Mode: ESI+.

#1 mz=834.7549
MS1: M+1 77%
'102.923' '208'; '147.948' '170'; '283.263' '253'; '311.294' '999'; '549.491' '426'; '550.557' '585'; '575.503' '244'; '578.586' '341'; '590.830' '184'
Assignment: The ion is C52H100NO6+. Likely class: Glycerolipids. Confidence 0.98. tR 1305 s. CE 30.
Peaks: m/z 283.263 C18H35O2+; m/z 311.294 C20H39O2+; m/z 575.503 C37H67O4+; m/z 578.586 C38H76NO2+

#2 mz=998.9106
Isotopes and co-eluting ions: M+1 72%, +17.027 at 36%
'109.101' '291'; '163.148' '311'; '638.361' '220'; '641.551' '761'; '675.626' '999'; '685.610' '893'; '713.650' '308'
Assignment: The ion is C64H120NO6+. Likely class: Glycerolipids. Confidence 0.99. tR 1299 s. CE 30.
Peaks: m/z 109.101 C8H13+; m/z 163.148 C12H19+; m/z 675.626 C44H83O4+; m/z 685.610 C45H81O4+

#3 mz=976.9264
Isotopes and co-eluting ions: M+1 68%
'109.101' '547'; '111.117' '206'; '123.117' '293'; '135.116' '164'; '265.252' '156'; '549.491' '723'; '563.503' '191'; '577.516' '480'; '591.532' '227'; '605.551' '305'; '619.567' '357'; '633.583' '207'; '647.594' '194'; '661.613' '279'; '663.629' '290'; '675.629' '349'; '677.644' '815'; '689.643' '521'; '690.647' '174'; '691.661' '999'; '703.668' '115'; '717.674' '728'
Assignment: [M+NH4]+ of TG 59:1, C62H118O6 (rule-based lipid annotation). tR 1314 s. CE 30.
Peaks: m/z 109.101 C8H13+; m/z 111.117 C8H15+; m/z 123.117 C9H15+; m/z 135.116 C10H15+; m/z 265.252 C18H33O+; m/z 563.503 C36H67O4+; m/z 661.613 C43H81O4+; m/z 663.629 C43H83O4+; m/z 675.629 C44H83O4+; m/z 677.644 C44H85O4+; m/z 689.643 C45H85O4+; m/z 717.674 C47H89O4+

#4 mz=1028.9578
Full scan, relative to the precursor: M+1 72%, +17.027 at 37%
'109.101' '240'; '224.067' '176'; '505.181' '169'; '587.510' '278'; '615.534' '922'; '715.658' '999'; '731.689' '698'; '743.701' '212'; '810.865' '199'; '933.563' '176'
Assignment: The ion is C66H126NO6+. Likely class: Glycerolipids. Confidence 1.00. tR 1317 s. CE 30.
Peaks: m/z 109.101 C8H13+; m/z 224.067 C11H12O5+•; m/z 615.534 C40H71O4+; m/z 715.658 C47H87O4+; m/z 731.689 C48H91O4+

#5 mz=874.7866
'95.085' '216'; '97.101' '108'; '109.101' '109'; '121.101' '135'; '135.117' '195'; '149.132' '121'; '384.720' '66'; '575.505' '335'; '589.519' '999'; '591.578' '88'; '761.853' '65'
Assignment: Best ion formula, uncertain: C55H104NO6+. tR 1295 s. CE 30.
Peaks: m/z 95.085 C7H11+; m/z 97.101 C7H13+; m/z 109.101 C8H13+; m/z 121.101 C9H13+; m/z 135.117 C10H15+; m/z 149.132 C11H17+; m/z 589.519 C38H69O4+

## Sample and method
Sample origin: Caenorhabditis elegans
Mass spectrometer: Thermo Orbitrap ID-X Tribrid
Run details: genotype: osm-8(dr170) ptr-23(dr180) double mutant; medium: NGM plates with OP50, 51 mM NaCl; material: whole worms (day 1 adults); time: day 1 adult; method: positive mode lipidomics, C18; chromatography: Reversed phase; Thermo Accucore Vanquish C18+ UHPLC (100 x 2.1mm, 1.5um)
Title: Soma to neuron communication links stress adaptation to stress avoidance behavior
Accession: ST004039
